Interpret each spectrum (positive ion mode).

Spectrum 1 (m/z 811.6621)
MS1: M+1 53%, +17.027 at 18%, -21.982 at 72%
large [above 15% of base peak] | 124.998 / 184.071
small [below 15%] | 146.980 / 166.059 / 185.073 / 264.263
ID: Likely formula C47H91N2O6P ([M+H]+, ion C47H92N2O6P+). Estimated probability 0.95. Retention time: 740 s. Collision energy 62.
Fragment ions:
124.998 C2H6O4P+
184.071 C5H15NO4P+

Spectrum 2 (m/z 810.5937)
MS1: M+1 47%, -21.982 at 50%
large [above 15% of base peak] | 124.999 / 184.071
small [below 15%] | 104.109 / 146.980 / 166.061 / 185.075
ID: Likely formula C46H84NO8P ([M+H]+, ion C46H85NO8P+). Likely class: Glycerophospholipids. Estimated probability 0.90. Retention time: 743 s. Collision energy 62.
Fragment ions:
124.999 C2H6O4P+
166.061 C5H13NO3P+
184.071 C5H15NO4P+

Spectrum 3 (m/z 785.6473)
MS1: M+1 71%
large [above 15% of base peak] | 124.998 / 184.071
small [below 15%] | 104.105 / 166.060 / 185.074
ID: [M+H]+ of SM 40:2;O2, C45H89N2O6P (rule-based lipid annotation). Retention time: 744 s. Collision energy 60.
Fragment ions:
104.105 C5H14NO+
124.998 C2H6O4P+
184.071 C5H15NO4P+

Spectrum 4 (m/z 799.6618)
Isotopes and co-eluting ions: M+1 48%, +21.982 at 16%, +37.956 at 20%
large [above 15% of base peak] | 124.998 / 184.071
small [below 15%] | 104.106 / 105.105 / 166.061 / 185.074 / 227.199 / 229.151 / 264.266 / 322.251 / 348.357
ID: Lipid: SM 41:2;O2 (C46H91N2O6P, [M+H]+). Retention time: 760 s. Collision energy 62.
Fragment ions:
104.106 C5H14NO+
124.998 C2H6O4P+
166.061 C5H13NO3P+
184.071 C5H15NO4P+

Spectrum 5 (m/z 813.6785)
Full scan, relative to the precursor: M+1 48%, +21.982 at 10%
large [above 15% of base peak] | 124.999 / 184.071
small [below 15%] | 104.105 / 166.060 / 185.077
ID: Level 3: SM 42:2;O2 | C47H93N2O6P | [M+H]+. Retention time: 762 s. Collision energy 63.
Fragment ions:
124.999 C2H6O4P+
184.071 C5H15NO4P+

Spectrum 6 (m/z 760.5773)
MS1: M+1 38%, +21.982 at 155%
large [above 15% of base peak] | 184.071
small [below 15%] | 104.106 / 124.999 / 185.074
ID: PC 34:1, C42H82NO8P, [M+H]+; phosphatidylcholine by its class-specific fragments. Retention time: 763 s. Collision energy 58.
Fragment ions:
124.999 C2H6O4P+
184.071 C5H15NO4P+

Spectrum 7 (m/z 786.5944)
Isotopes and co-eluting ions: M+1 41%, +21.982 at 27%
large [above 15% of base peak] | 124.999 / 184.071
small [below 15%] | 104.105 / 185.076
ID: phosphatidylcholine; PC 36:2; C44H84NO8P; [M+H]+. Retention time: 788 s. Collision energy 60.
Fragment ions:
124.999 C2H6O4P+
184.071 C5H15NO4P+

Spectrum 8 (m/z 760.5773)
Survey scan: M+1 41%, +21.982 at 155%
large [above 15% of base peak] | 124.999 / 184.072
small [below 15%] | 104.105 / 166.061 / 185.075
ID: Lipid: PC 34:1 (C42H82NO8P, [M+H]+). Retention time: 802 s. Collision energy 58.
Fragment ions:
124.999 C2H6O4P+
184.072 C5H15NO4P+

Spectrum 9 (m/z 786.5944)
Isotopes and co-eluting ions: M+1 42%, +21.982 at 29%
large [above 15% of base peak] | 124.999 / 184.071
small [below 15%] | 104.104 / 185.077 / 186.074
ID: Fragments are those of a phosphatidylcholine. Mass fits PC 36:2, C44H84NO8P, as [M+H]+. Only the total of carbons and double bonds is known. Retention time: 812 s. Collision energy 60.
Fragment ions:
124.999 C2H6O4P+
184.071 C5H15NO4P+

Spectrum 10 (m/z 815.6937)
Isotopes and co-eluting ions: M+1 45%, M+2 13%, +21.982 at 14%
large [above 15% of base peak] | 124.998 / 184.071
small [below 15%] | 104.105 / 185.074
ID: Level 3: SM 42:1;O2 | C47H95N2O6P | [M+H]+. Retention time: 819 s. Collision energy 63.
Fragment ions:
124.998 C2H6O4P+
184.071 C5H15NO4P+

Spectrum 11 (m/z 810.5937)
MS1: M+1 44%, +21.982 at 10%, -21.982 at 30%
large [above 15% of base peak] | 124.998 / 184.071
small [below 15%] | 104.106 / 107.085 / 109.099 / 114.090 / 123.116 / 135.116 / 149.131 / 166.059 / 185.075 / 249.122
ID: Level 3: PC 38:4 | C46H84NO8P | [M+H]+. Retention time: 830 s. Collision energy 62.
Fragment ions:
104.106 C5H14NO+
124.998 C2H6O4P+
184.071 C5H15NO4P+

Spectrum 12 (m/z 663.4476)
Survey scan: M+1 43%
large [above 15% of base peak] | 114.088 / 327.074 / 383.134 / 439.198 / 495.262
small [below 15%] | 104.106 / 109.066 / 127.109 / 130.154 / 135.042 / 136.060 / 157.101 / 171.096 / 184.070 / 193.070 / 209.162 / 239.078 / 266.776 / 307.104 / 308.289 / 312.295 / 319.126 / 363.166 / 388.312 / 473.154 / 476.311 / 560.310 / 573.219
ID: Ion formula C42H64O4P+; adduct and structure open. Estimated probability 0.98. Retention time: 912 s. Collision energy 51.
Fragment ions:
127.109 C8H15O+
327.074 C18H16O4P+
363.166 C20H28O4P+
383.134 C22H24O4P+
439.198 C26H32O4P+
495.262 C30H40O4P+
Structure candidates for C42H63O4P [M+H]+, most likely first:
Tris(2,4-di-tert-butylphenyl)phosphate, CC(C)(C)c1ccc(OP(=O)(Oc2ccc(C(C)(C)C)cc2C(C)(C)C)Oc2ccc(C(C)(C)C)cc2C(C)(C)C)c(C(C)(C)C)c1 0.20
not listed 0.80

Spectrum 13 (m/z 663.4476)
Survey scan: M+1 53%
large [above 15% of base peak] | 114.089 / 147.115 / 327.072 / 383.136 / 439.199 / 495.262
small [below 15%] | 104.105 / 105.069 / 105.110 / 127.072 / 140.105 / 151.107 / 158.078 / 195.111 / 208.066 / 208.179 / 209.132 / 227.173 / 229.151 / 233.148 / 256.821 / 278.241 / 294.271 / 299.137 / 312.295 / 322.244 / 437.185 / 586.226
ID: Ion formula C42H64O4P+; adduct and structure open. Likely class: Organic phosphoric acids and derivatives. Estimated probability 0.99. Retention time: 943 s. Collision energy 51.
Fragment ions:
105.069 C8H9+
147.115 C11H15+
195.111 C8H20O3P+
299.137 C15H24O4P+
327.072 C18H16O4P+
383.136 C22H24O4P+
437.185 C26H30O4P+
439.199 C26H32O4P+
495.262 C30H40O4P+
Structure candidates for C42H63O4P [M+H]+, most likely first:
Tris(2,4-di-tert-butylphenyl)phosphate, CC(C)(C)c1ccc(OP(=O)(Oc2ccc(C(C)(C)C)cc2C(C)(C)C)Oc2ccc(C(C)(C)C)cc2C(C)(C)C)c(C(C)(C)C)c1 0.21
not listed 0.79

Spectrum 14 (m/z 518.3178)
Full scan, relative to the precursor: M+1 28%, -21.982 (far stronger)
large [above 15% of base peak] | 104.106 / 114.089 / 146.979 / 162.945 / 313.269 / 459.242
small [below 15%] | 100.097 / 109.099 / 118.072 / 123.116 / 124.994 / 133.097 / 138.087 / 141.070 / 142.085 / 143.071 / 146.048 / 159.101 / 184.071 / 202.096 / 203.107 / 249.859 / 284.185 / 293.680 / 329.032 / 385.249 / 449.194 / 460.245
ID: [M+Na]+ of LPC 16:0, C24H50NO7P. Estimated probability 0.93. Retention time: 1015 s. Collision energy 39.
Fragment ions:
104.106 C5H14NO+
109.099 C8H13+
123.116 C9H15+
138.087 C6H13NNaO+
142.085 C7H12NO2+
146.979 C2H5NaO4P+
159.101 C8H15O3+
313.269 C19H37O3+
459.242 C21H41NaO7P+ loss of C3H9N

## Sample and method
Organism or sample type: Homo sapiens
Instrument: Agilent 6550 QTOF
Method: RPLC positive mode
Material: follicular fluid
Sample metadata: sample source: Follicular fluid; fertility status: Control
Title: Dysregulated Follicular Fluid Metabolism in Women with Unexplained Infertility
